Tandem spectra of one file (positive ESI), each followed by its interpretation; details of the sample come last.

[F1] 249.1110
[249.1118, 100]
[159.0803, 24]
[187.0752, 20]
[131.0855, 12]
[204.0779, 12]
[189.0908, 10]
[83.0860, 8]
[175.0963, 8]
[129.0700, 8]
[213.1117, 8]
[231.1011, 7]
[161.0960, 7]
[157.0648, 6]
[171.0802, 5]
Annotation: The ion is C14H17O4+. Elutes at 2.3 min.
Peak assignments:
- m/z 249.1118 C14H17O4+ (precursor)
- m/z 231.1011 C14H15O3+ loss of H2O
- m/z 204.0779 C12H12O3+•
- m/z 189.0908 C12H13O2+ loss of C2H4O2
- m/z 187.0752 C12H11O2+ loss of C2H6O2
- m/z 171.0802 C12H11O+ loss of C2H6O3
- m/z 161.0960 C11H13O+ loss of C3H4O3
- m/z 159.0803 C11H11O+ loss of C3H6O3
- m/z 157.0648 C11H9O+ loss of C3H8O3
- m/z 131.0855 C10H11+
- m/z 129.0700 C10H9+
- m/z 83.0860 C6H11+

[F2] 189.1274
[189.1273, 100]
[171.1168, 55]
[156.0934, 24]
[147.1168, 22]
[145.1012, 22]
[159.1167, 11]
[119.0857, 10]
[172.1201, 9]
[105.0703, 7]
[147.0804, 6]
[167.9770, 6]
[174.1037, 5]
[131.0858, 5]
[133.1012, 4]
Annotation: The ion is C13H17O+. Elutes at 1.9 min.
Peak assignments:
- m/z 189.1273 C13H17O+ (precursor)
- m/z 171.1168 C13H15+ loss of H2O
- m/z 159.1167 C12H15+ loss of CH2O
- m/z 156.0934 C12H12+•
- m/z 147.1168 C11H15+ loss of C2H2O
- m/z 147.0804 C10H11O+ loss of C3H6
- m/z 145.1012 C11H13+ loss of C2H4O
- m/z 133.1012 C10H13+ loss of C3H4O
- m/z 131.0858 C10H11+ loss of C3H6O
- m/z 119.0857 C9H11+ loss of C4H6O
- m/z 105.0703 C8H9+ loss of C5H8O

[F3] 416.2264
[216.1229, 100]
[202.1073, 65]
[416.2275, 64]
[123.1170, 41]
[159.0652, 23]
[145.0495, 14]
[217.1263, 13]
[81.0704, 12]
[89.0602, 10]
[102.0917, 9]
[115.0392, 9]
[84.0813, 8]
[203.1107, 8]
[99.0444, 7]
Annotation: Likely formula C20H33NO8 ([M+H]+, ion C20H34NO8+). Elutes at 2.2 min.
Peak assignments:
- m/z 416.2275 C20H34NO8+ (precursor)
- m/z 216.1229 C10H18NO4+
- m/z 202.1073 C9H16NO4+
- m/z 159.0652 C7H11O4+
- m/z 145.0495 C6H9O4+
- m/z 123.1170 C9H15+
- m/z 115.0392 C5H7O3+
- m/z 102.0917 C5H12NO+
- m/z 99.0444 C5H7O2+
- m/z 89.0602 C4H9O2+
- m/z 84.0813 C5H10N+
- m/z 81.0704 C6H9+

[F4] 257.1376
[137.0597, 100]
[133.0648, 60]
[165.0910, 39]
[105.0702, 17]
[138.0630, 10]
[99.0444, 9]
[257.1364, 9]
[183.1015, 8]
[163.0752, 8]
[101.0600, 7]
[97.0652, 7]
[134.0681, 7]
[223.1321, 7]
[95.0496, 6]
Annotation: Likely formula C13H20O5 ([M+H]+, ion C13H21O5+). Elutes at 2.0 min.
Structure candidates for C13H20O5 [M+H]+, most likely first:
- 2-[4-(3-Hydroxypropyl)-2-methoxyphenoxy]-1,3-propanediol, COc1cc(CCCO)ccc1OC(CO)CO, p=0.18
- other, p=0.82
Peak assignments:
- m/z 257.1364 C13H21O5+ (precursor)
- m/z 183.1015 C10H15O3+ loss of C3H6O2
- m/z 165.0910 C10H13O2+ loss of C3H8O3
- m/z 163.0752 C10H11O2+ loss of C3H10O3
- m/z 137.0597 C8H9O2+
- m/z 133.0648 C9H9O+
- m/z 105.0702 C8H9+
- m/z 101.0600 C5H9O2+
- m/z 99.0444 C5H7O2+
- m/z 97.0652 C6H9O+
- m/z 95.0496 C6H7O+

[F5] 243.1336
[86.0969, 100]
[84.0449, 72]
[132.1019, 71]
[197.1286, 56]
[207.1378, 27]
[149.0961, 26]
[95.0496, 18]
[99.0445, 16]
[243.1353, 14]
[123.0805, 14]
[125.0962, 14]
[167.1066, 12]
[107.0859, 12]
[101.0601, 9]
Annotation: Likely formula C11H18N2O4 ([M+H]+, ion C11H19N2O4+). Likely class: Carboxylic acids and derivatives. Elutes at 2.0 min.
Structure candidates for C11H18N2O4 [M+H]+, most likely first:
- Pyroglutamylleucine, CC(C)CC(NC(=O)C1CCC(=O)N1)C(=O)O, p=0.13
- CC(C)CC1NC(=O)C(CCC(=O)O)NC1=O, p=0.03
- other, p=0.84
Peak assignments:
- m/z 243.1353 C11H19N2O4+ (precursor)
- m/z 197.1286 C10H17N2O2+ loss of CH2O2
- m/z 167.1066 C10H15O2+ loss of CH4N2O2
- m/z 149.0961 C10H13O+ loss of CH6N2O3
- m/z 132.1019 C6H14NO2+
- m/z 125.0962 C8H13O+
- m/z 107.0859 C8H11+
- m/z 101.0601 C5H9O2+
- m/z 99.0445 C5H7O2+
- m/z 95.0496 C6H7O+
- m/z 86.0969 C5H12N+
- m/z 84.0449 C4H6NO+

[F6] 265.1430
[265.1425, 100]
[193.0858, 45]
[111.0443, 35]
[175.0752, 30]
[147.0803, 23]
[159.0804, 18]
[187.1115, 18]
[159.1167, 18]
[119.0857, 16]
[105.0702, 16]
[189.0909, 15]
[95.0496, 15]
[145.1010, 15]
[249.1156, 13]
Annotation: The ion is C15H21O4+. Elutes at 2.1 min.
Peak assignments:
- m/z 265.1425 C15H21O4+ (precursor)
- m/z 193.0858 C11H13O3+ loss of C4H8O
- m/z 189.0909 C12H13O2+ loss of C3H8O2
- m/z 187.1115 C13H15O+ loss of C2H6O3
- m/z 175.0752 C11H11O2+ loss of C4H10O2
- m/z 159.1167 C12H15+
- m/z 159.0804 C11H11O+
- m/z 147.0803 C10H11O+
- m/z 145.1010 C11H13+
- m/z 119.0857 C9H11+
- m/z 111.0443 C6H7O2+
- m/z 105.0702 C8H9+
- m/z 95.0496 C6H7O+

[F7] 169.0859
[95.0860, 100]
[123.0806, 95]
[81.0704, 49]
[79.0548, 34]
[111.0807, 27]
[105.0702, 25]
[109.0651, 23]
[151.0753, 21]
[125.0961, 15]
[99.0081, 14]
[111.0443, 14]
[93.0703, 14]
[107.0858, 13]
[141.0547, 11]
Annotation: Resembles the [M+H]+ spectrum of Terrein (CCCC1CC(=O)C(=O)C1=O, m/z 155.0703); the precursor differs by +CH2. Ion C9H13O3+, neutral C9H12O3. The formula is firmer than the structure. Elutes at 2.1 min.
Peak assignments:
- m/z 151.0753 C9H11O2+ loss of H2O
- m/z 111.0807 C7H11O+ loss of C2H2O2
- m/z 111.0443 C6H7O2+ loss of C3H6O
- m/z 109.0651 C7H9O+ loss of C2H4O2
- m/z 107.0858 C8H11+ loss of CH2O3
- m/z 105.0702 C8H9+ loss of CH2O2 + H2O
- m/z 99.0081 C4H3O3+ loss of C5H10
- m/z 95.0860 C7H11+ loss of C2H2O3
- m/z 93.0703 C7H9+ loss of C2H4O3
- m/z 81.0704 C6H9+ loss of C3H4O3
- m/z 79.0548 C6H7+ loss of C3H6O3

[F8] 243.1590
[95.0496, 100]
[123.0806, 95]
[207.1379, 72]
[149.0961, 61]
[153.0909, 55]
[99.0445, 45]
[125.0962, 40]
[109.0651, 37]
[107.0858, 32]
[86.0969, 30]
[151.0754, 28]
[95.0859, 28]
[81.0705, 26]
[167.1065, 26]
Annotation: Formula only (level 4): ion C13H23O4+; adduct uncertain. Elutes at 2.1 min.
Peak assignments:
- m/z 207.1379 C13H19O2+ loss of 2 H2O
- m/z 167.1065 C10H15O2+ loss of C3H8O2
- m/z 153.0909 C9H13O2+ loss of C4H10O2
- m/z 149.0961 C10H13O+ loss of C3H10O3
- m/z 125.0962 C8H13O+
- m/z 109.0651 C7H9O+
- m/z 107.0858 C8H11+
- m/z 99.0445 C5H7O2+
- m/z 95.0859 C7H11+
- m/z 95.0496 C6H7O+
- m/z 81.0705 C6H9+

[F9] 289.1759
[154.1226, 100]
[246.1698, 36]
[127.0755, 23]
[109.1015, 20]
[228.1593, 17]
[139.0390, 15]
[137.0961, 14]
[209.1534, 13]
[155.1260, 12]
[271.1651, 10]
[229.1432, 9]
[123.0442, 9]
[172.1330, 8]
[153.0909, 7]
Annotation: Likely formula C13H24N2O5 ([M+H]+, ion C13H25N2O5+). Elutes at 2.2 min.
Peak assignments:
- m/z 271.1651 C13H23N2O4+ loss of H2O
- m/z 246.1698 C12H24NO4+ loss of HNCO
- m/z 229.1432 C12H21O4+ loss of CH4N2O
- m/z 228.1593 C12H22NO3+ loss of CH3NO2
- m/z 172.1330 C9H18NO2+
- m/z 154.1226 C9H16NO+
- m/z 153.0909 C9H13O2+
- m/z 139.0390 C7H7O3+
- m/z 137.0961 C9H13O+
- m/z 127.0755 C7H11O2+
- m/z 123.0442 C7H7O2+
- m/z 109.1015 C8H13+

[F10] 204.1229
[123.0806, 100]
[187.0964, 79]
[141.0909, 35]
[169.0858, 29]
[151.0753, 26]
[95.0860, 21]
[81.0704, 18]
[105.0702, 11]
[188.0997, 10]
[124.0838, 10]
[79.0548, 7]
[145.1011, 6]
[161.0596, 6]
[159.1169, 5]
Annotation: The ion is C9H18NO4+. Elutes at 2.1 min.
Peak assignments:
- m/z 187.0964 C9H15O4+ loss of NH3
- m/z 169.0858 C9H13O3+ loss of H2O + NH3
- m/z 151.0753 C9H11O2+ loss of 2 H2O + NH3
- m/z 141.0909 C8H13O2+ loss of CH5NO2
- m/z 105.0702 C8H9+ loss of CH9NO4
- m/z 95.0860 C7H11+
- m/z 81.0704 C6H9+
- m/z 79.0548 C6H7+

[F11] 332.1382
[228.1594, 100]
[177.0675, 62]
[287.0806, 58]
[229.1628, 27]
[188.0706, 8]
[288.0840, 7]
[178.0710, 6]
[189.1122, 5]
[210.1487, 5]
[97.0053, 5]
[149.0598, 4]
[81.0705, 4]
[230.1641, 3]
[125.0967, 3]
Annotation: Not annotated. Elutes at 2.0 min.

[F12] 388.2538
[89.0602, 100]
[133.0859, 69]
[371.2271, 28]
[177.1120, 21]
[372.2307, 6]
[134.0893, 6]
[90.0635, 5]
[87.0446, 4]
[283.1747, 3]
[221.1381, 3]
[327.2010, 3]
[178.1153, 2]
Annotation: [M+NH4]+ of C16H34O9: Octaethylene glycol, OCCOCCOCCOCCOCCOCCOCCOCCO. Elutes at 2.0 min.
Structure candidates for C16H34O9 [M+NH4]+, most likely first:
- Octaethylene glycol, OCCOCCOCCOCCOCCOCCOCCOCCO, p=0.90
- other, p=0.10
Peak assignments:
- m/z 371.2271 C16H35O9+ loss of NH3
- m/z 177.1120 C8H17O4+ from *CCOCCOCCOCCO
- m/z 133.0859 C6H13O3+ from *CCOCCOCCO
- m/z 89.0602 C4H9O2+ from *CCOCCO

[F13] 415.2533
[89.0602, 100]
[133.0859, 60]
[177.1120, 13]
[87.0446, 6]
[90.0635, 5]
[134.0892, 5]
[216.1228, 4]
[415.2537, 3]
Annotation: [M+H]+ of C18H38O10. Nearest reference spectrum Nonaethylene glycol, OCCOCCOCCOCCOCCOCCOCCOCCOCCO; the fit is partial, so an isomer is as likely. Elutes at 2.2 min.
Peak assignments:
- m/z 415.2537 C18H39O10+ (precursor)
- m/z 177.1120 C8H17O4+
- m/z 133.0859 C6H13O3+
- m/z 89.0602 C4H9O2+
- m/z 87.0446 C4H7O2+

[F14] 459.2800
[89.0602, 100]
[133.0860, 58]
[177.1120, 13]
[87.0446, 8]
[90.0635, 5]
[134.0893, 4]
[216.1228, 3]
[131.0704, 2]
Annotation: [M+H]+ of C20H42O11. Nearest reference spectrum decaethylene glycol, OCCOCCOCCOCCOCCOCCOCCOCCOCCOCCO; the fit is partial, so an isomer is as likely. Elutes at 2.3 min.
Peak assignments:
- m/z 177.1120 C8H17O4+
- m/z 133.0860 C6H13O3+
- m/z 131.0704 C6H11O3+
- m/z 89.0602 C4H9O2+
- m/z 87.0446 C4H7O2+

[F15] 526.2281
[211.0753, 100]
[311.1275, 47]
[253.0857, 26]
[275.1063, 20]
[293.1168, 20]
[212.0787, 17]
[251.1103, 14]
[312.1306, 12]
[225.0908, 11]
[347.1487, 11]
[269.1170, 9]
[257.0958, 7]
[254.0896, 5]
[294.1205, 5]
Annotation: Likely formula C25H32O11 ([M+NH4]+, ion C25H36NO11+). Elutes at 2.0 min.
Peak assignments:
- m/z 347.1487 C19H23O6+
- m/z 275.1063 C19H15O2+
- m/z 269.1170 C17H17O3+
- m/z 257.0958 C19H13O+
- m/z 253.0857 C16H13O3+
- m/z 225.0908 C15H13O2+
- m/z 211.0753 C14H11O2+

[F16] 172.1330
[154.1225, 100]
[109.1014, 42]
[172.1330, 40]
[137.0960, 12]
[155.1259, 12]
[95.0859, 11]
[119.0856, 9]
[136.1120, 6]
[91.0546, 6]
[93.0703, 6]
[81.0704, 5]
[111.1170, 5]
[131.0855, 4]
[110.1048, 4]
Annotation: The ion is C9H18NO2+. Elutes at 2.3 min.
Peak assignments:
- m/z 172.1330 C9H18NO2+ (precursor)
- m/z 154.1225 C9H16NO+ loss of H2O
- m/z 137.0960 C9H13O+ loss of H2O + NH3
- m/z 136.1120 C9H14N+ loss of 2 H2O
- m/z 119.0856 C9H11+ loss of 2 H2O + NH3
- m/z 111.1170 C8H15+ loss of CH3NO2
- m/z 109.1014 C8H13+ loss of CH5NO2
- m/z 95.0859 C7H11+ loss of C2H7NO2
- m/z 93.0703 C7H9+ loss of C2H9NO2
- m/z 91.0546 C7H7+ loss of C2H11NO2
- m/z 81.0704 C6H9+ loss of C3H9NO2

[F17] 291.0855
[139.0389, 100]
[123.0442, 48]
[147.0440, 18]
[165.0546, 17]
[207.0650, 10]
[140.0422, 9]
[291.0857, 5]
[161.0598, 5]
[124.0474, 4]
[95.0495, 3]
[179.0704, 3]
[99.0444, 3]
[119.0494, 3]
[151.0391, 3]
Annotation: [M+H]+ of epicatechin (C15H14O6); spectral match. Oc1cc(O)c2c(c1)OC(c1ccc(O)c(O)c1)C(O)C2 Could also be 3`,4,4`,5,7-Pentahydroxyflavan (Oc1cc(O)c2c(c1)OC(c1ccc(O)c(O)c1)CC2O). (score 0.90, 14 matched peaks). Elutes at 2.1 min.
Peak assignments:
- m/z 291.0857 C15H15O6+ (precursor)
- m/z 207.0650 C11H11O4+ loss of C4H4O2
- m/z 179.0704 C10H11O3+
- m/z 165.0546 C9H9O3+
- m/z 161.0598 C10H9O2+
- m/z 151.0391 C8H7O3+
- m/z 147.0440 C9H7O2+
- m/z 139.0389 C7H7O3+
- m/z 123.0442 C7H7O2+
- m/z 119.0494 C8H7O+
- m/z 95.0495 C6H7O+

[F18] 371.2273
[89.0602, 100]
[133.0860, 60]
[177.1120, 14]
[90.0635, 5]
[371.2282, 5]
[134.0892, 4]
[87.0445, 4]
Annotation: The ion is C16H35O9+. Elutes at 2.0 min.
Peak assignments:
- m/z 371.2282 C16H35O9+ (precursor)
- m/z 177.1120 C8H17O4+
- m/z 133.0860 C6H13O3+
- m/z 89.0602 C4H9O2+
- m/z 87.0445 C4H7O2+

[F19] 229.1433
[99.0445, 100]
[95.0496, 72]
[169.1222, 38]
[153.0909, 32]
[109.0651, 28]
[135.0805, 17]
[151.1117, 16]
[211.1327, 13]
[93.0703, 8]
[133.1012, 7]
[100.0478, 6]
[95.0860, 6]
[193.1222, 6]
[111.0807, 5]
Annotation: Likely formula C12H20O4 ([M+H]+, ion C12H21O4+). Elutes at 2.0 min.
Peak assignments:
- m/z 211.1327 C12H19O3+ loss of H2O
- m/z 193.1222 C12H17O2+ loss of 2 H2O
- m/z 169.1222 C10H17O2+ loss of C2H4O2
- m/z 153.0909 C9H13O2+ loss of C3H8O2
- m/z 151.1117 C10H15O+ loss of C2H6O3
- m/z 135.0805 C9H11O+ loss of C3H10O3
- m/z 133.1012 C10H13+ loss of C2H8O4
- m/z 111.0807 C7H11O+
- m/z 109.0651 C7H9O+
- m/z 99.0445 C5H7O2+
- m/z 95.0860 C7H11+
- m/z 95.0496 C6H7O+
- m/z 93.0703 C7H9+

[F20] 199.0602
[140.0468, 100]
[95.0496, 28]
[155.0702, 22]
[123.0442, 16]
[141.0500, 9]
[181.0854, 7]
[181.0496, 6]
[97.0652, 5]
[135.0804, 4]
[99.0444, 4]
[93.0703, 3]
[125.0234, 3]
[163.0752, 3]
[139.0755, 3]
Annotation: C9H10O5, [M+H]+: Syringic acid or an isomer (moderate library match). COc1cc(C(=O)O)cc(OC)c1O. Elutes at 2.0 min.
Peak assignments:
- m/z 181.0496 C9H9O4+ loss of H2O
- m/z 155.0702 C8H11O3+ loss of CO2
- m/z 140.0468 C7H8O3+•
- m/z 125.0234 C6H5O3+ loss of C3H6O2
- m/z 123.0442 C7H7O2+ loss of C2H4O3
- m/z 97.0652 C6H9O+
- m/z 95.0496 C6H7O+

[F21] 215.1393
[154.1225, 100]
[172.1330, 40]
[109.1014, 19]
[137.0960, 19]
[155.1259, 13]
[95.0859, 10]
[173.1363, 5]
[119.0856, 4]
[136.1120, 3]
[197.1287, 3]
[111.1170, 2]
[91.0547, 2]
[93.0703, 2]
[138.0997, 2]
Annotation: Likely formula C10H18N2O3 ([M+H]+, ion C10H19N2O3+). Elutes at 2.3 min.
Structure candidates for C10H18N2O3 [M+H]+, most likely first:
- Dethiobiotin, CC1NC(=O)NC1CCCCCC(=O)O, p=0.39
- 2-[1-[(carbamoylamino)methyl]cyclohexyl]acetic acid, NC(=O)NCC1(CC(=O)O)CCCCC1, p=0.04
- other, p=0.57
Peak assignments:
- m/z 172.1330 C9H18NO2+ loss of HNCO
- m/z 154.1225 C9H16NO+ loss of CH3NO2
- m/z 137.0960 C9H13O+ loss of CH6N2O2
- m/z 119.0856 C9H11+ loss of CH8N2O3
- m/z 109.1014 C8H13+
- m/z 95.0859 C7H11+

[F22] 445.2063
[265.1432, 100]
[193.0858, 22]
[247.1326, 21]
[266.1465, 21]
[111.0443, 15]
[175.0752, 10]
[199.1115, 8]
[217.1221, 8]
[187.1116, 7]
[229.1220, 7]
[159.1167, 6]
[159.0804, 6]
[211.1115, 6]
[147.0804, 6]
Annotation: Level 2: C21H32O10 | [M+H]+ | CC(C=CC1(O)C2(C)COC1(C)CC(OC1OC(CO)C(O)C(O)C1O)C2)=CC(=O)O Stereochemistry is not determined. Elutes at 2.2 min.
Peak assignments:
- m/z 265.1432 C15H21O4+
- m/z 247.1326 C15H19O3+
- m/z 229.1220 C15H17O2+
- m/z 217.1221 C14H17O2+
- m/z 211.1115 C15H15O+
- m/z 199.1115 C14H15O+
- m/z 193.0858 C11H13O3+
- m/z 187.1116 C13H15O+
- m/z 175.0752 C11H11O2+
- m/z 159.1167 C12H15+
- m/z 159.0804 C11H11O+
- m/z 147.0804 C10H11O+
- m/z 111.0443 C6H7O2+

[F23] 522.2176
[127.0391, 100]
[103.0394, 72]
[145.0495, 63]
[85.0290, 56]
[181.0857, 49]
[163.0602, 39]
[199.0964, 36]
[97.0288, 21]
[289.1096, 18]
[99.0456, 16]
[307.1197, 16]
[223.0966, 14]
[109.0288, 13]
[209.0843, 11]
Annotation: Likely formula C22H32O13 ([M+NH4]+, ion C22H36NO13+). Elutes at 2.1 min.
Peak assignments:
- m/z 223.0966 C12H15O4+
- m/z 209.0843 C14H11NO+•
- m/z 199.0964 C10H15O4+
- m/z 181.0857 C10H13O3+
- m/z 163.0602 C6H11O5+
- m/z 145.0495 C6H9O4+
- m/z 127.0391 C6H7O3+
- m/z 109.0288 C6H5O2+
- m/z 103.0394 C4H7O3+
- m/z 97.0288 C5H5O2+
- m/z 85.0290 C4H5O2+

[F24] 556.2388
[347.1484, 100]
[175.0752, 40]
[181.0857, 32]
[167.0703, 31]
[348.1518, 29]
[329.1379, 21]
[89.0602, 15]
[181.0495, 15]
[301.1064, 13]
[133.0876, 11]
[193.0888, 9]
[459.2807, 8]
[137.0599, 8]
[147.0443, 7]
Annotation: Likely formula C26H34O12 ([M+NH4]+, ion C26H38NO12+). Elutes at 2.1 min.
Peak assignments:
- m/z 347.1484 C19H23O6+
- m/z 329.1379 C19H21O5+
- m/z 301.1064 C17H17O5+
- m/z 181.0857 C10H13O3+
- m/z 181.0495 C9H9O4+
- m/z 175.0752 C11H11O2+
- m/z 167.0703 C9H11O3+
- m/z 147.0443 C9H7O2+
- m/z 137.0599 C8H9O2+
- m/z 89.0602 C4H9O2+

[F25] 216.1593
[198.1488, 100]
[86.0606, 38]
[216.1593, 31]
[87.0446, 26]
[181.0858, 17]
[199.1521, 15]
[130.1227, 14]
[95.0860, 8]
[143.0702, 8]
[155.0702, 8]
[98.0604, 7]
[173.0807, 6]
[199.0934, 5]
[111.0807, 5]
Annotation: Likely formula C11H21NO3 ([M+H]+, ion C11H22NO3+). Elutes at 1.9 min.
Peak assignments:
- m/z 216.1593 C11H22NO3+ (precursor)
- m/z 198.1488 C11H20NO2+ loss of H2O
- m/z 143.0702 C7H11O3+ loss of C4H11N
- m/z 130.1227 C7H16NO+ loss of C4H6O2
- m/z 111.0807 C7H11O+
- m/z 98.0604 C5H8NO+
- m/z 95.0860 C7H11+
- m/z 87.0446 C4H7O2+
- m/z 86.0606 C4H8NO+

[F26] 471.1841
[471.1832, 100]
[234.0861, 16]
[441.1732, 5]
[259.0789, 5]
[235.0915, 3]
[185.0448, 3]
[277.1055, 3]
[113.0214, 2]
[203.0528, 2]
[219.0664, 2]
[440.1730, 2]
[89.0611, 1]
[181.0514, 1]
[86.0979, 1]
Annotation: Likely formula C20H32O11 ([M+Na]+, ion C20H32NaO11+). Likely class: Benzene and substituted derivatives. Elutes at 2.1 min.
Structure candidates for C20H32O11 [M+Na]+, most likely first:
- COc1cc(CCCO)cc(OC)c1OC(CO)COC1OC(CO)C(O)C(O)C1O (in silico), p=0.19
- COc1cc(OC(CO)COC2OC(CO)C(O)C(O)C2O)c(OC)cc1CCCO, p=0.13
- other, p=0.68
Peak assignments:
- m/z 471.1832 C20H32NaO11+ (precursor)
- m/z 441.1732 C19H30NaO10+ loss of CH2O
- m/z 277.1055 C13H18NaO5+
- m/z 259.0789 C9H16NaO7+
- m/z 234.0861 C11H15NaO4+•
- m/z 203.0528 C6H12NaO6+
- m/z 185.0448 C8H9O5+
- m/z 113.0214 C3H6NaO3+

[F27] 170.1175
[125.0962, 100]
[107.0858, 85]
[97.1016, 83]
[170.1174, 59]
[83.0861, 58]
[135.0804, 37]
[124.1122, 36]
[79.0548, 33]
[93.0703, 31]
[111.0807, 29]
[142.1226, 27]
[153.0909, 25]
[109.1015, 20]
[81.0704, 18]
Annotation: The ion is C9H16NO2+. Elutes at 2.2 min.
Peak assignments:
- m/z 170.1174 C9H16NO2+ (precursor)
- m/z 153.0909 C9H13O2+ loss of NH3
- m/z 142.1226 C8H16NO+ loss of CO
- m/z 135.0804 C9H11O+ loss of H2O + NH3
- m/z 125.0962 C8H13O+ loss of CH3NO
- m/z 124.1122 C8H14N+ loss of CH2O2
- m/z 111.0807 C7H11O+ loss of C2H5NO
- m/z 109.1015 C8H13+ loss of CH3NO2
- m/z 107.0858 C8H11+ loss of CH5NO2
- m/z 97.1016 C7H13+ loss of C2H3NO2
- m/z 93.0703 C7H9+ loss of C2H7NO2
- m/z 83.0861 C6H11+ loss of C3H5NO2
- m/z 81.0704 C6H9+ loss of C3H7NO2
- m/z 79.0548 C6H7+ loss of C3H9NO2

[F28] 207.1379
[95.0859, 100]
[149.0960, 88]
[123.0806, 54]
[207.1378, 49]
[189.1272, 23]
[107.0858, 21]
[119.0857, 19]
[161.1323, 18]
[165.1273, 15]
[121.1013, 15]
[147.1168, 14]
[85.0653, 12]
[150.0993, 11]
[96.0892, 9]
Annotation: The ion is C13H19O2+. Elutes at 2.0 min.
Peak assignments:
- m/z 207.1378 C13H19O2+ (precursor)
- m/z 189.1272 C13H17O+ loss of H2O
- m/z 165.1273 C11H17O+ loss of C2H2O
- m/z 161.1323 C12H17+ loss of CH2O2
- m/z 149.0960 C10H13O+ loss of C3H6O
- m/z 147.1168 C11H15+ loss of C2H4O2
- m/z 121.1013 C9H13+ loss of C4H6O2
- m/z 119.0857 C9H11+ loss of C4H8O2
- m/z 107.0858 C8H11+
- m/z 95.0859 C7H11+
- m/z 85.0653 C5H9O+

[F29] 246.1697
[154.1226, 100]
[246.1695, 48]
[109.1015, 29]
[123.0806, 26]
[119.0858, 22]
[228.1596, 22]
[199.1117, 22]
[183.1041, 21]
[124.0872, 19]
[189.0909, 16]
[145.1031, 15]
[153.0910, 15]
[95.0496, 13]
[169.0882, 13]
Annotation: The ion is C12H24NO4+. Elutes at 2.2 min.
Peak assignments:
- m/z 246.1695 C12H24NO4+ (precursor)
- m/z 228.1596 C12H22NO3+ loss of H2O
- m/z 154.1226 C9H16NO+ loss of C3H8O3
- m/z 153.0910 C9H13O2+ loss of C3H11NO2
- m/z 119.0858 C9H11+
- m/z 109.1015 C8H13+
- m/z 95.0496 C6H7O+

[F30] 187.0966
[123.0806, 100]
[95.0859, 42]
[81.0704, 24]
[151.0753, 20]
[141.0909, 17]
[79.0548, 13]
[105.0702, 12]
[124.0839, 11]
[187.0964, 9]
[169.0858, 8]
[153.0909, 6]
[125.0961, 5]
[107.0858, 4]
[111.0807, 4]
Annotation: The ion is C9H15O4+. Elutes at 2.1 min.
Peak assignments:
- m/z 187.0964 C9H15O4+ (precursor)
- m/z 169.0858 C9H13O3+ loss of H2O
- m/z 151.0753 C9H11O2+ loss of 2 H2O
- m/z 141.0909 C8H13O2+ loss of CH2O2
- m/z 125.0961 C8H13O+ loss of CH2O3
- m/z 111.0807 C7H11O+ loss of C2H4O3
- m/z 107.0858 C8H11+ loss of CH4O4
- m/z 105.0702 C8H9+ loss of CH6O4
- m/z 95.0859 C7H11+ loss of C2H4O4
- m/z 81.0704 C6H9+
- m/z 79.0548 C6H7+

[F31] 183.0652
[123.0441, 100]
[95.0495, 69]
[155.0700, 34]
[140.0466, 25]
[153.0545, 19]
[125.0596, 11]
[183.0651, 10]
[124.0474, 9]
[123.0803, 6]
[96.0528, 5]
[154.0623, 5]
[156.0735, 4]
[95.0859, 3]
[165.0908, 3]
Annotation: Likely formula C9H10O4 ([M+H]+, ion C9H11O4+). Elutes at 2.3 min.
Structure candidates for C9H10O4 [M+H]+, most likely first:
- Syringaldehyde, COc1cc(C=O)cc(OC)c1O, p=0.29
- 5-hydroxy-2,4-dimethoxybenzaldehyde, COc1cc(OC)c(C=O)cc1O, p=0.03
- 4-hydroxy-2,5-dimethoxybenzaldehyde, COc1cc(C=O)c(OC)cc1O, p=0.03
- other, p=0.65
Peak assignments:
- m/z 183.0651 C9H11O4+ (precursor)
- m/z 155.0700 C8H11O3+ loss of CO
- m/z 153.0545 C8H9O3+ loss of CH2O
- m/z 140.0466 C7H8O3+•
- m/z 125.0596 C7H9O2+ loss of C2H2O2
- m/z 123.0441 C7H7O2+ loss of C2H4O2
- m/z 95.0495 C6H7O+ loss of C3H4O3

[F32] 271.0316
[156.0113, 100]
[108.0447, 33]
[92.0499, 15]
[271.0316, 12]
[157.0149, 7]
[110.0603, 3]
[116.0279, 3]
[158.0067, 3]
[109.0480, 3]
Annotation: C9H10N4O2S2, seen as [M+H]+. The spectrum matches sulfamethizole, Cc1nnc(NS(=O)(=O)c2ccc(N)cc2)s1 (MSI level 2). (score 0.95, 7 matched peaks). Elutes at 2.2 min.
Peak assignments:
- m/z 271.0316 C9H11N4O2S2+ (precursor)
- m/z 156.0113 C6H6NO2S+ from *S(=O)(=O)c1ccc(N)cc1
- m/z 116.0279 C3H6N3S+
- m/z 108.0447 C6H6NO+
- m/z 92.0499 C6H6N+ from *c1ccc(N)cc1

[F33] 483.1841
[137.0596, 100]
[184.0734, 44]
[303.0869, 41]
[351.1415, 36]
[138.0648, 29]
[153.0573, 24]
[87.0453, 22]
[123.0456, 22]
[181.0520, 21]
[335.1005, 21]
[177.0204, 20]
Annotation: Not annotated. Elutes at 2.2 min.

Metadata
Source given for the study: environmental samples
Acquired on: Q-Exactive
Preparation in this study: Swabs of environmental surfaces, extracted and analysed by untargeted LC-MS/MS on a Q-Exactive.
Setting: human habitat
Material: environmental swab
Title: MS Human Habitat Group 2
Tags: Human habitat, metabolomics, meta-metabolomics
